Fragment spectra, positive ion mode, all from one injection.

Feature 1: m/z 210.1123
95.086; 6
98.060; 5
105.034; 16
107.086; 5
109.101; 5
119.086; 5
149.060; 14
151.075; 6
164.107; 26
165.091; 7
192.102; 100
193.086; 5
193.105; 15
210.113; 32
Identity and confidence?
C11H16NO3+; most likely C11H15NO3 as [M+H]+. No structure assigned. (p = 0.86). Observed at 21 s.
Peaks:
  95.086 = C7H11+
  98.060 = C5H8NO+
  105.034 = C7H5O+
  107.086 = C8H11+
  109.101 = C8H13+
  119.086 = C9H11+ (C2H5NO3 lost)
  149.060 = C9H9O2+ (C2H7NO lost)
  151.075 = C9H11O2+ (C2H5NO lost)
  164.107 = C10H14NO+ (CH2O2 lost)
  165.091 = C10H13O2+ (CH3NO lost)
  192.102 = C11H14NO2+ (H2O lost)
  193.086 = C11H13O3+ (NH3 lost)
  210.113 = C11H16NO3+ (precursor)
Chance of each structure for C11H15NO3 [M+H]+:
  N,N-bis(2-hydroxyethyl)benzamide, O=C(c1ccccc1)N(CCO)CCO (0.52)
  NCCOC(=O)CCc1ccccc1O (0.04)
  other (0.44)

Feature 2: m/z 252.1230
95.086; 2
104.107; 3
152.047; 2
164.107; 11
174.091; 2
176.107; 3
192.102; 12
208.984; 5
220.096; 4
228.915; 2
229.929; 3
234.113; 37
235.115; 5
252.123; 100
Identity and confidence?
C13H18NO4+; most likely C13H17NO4 as [M+H]+. No structure assigned. (p = 0.92). Observed at 22 s.
Peaks:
  95.086 = C7H11+
  104.107 = C5H14NO+
  164.107 = C10H14NO+ (C3H4O3 lost)
  174.091 = C11H12NO+ (C2H6O3 lost)
  176.107 = C11H14NO+ (C2H4O3 lost)
  192.102 = C11H14NO2+ (C2H4O2 lost)
  220.096 = C12H14NO3+ (CH4O lost)
  234.113 = C13H16NO3+ (H2O lost)
  252.123 = C13H18NO4+ (precursor)
Chance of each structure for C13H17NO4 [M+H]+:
  methyl 2-hydroxy-2-(3-morpholin-4-ylphenyl)acetate, COC(=O)C(O)c1cccc(N2CCOCC2)c1 (0.05)
  methyl 2-hydroxy-2-(2-morpholin-4-ylphenyl)acetate, COC(=O)C(O)c1ccccc1N1CCOCC1 (0.05)
  other (0.90)

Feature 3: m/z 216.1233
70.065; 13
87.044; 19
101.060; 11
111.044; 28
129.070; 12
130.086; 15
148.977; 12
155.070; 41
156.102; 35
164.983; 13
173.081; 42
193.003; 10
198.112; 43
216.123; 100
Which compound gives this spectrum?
C10H18NO4+; most likely C10H17NO4 as [M+H]+. No structure assigned. (p = 0.95). Observed at 23 s.
Peaks:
  70.065 = C4H8N+
  87.044 = C4H7O2+
  101.060 = C5H9O2+
  111.044 = C6H7O2+
  130.086 = C6H12NO2+ (C4H6O2 lost)
  155.070 = C8H11O3+ (C2H7NO lost)
  156.102 = C8H14NO2+ (C2H4O2 lost)
  173.081 = C8H13O4+ (C2H5N lost)
  198.112 = C10H16NO3+ (H2O lost)
  216.123 = C10H18NO4+ (precursor)

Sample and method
Acquired on: Q Exactive
Run type: standard
Material: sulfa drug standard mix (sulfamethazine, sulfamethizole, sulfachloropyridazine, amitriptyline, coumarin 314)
Dataset: ONR RatStudy
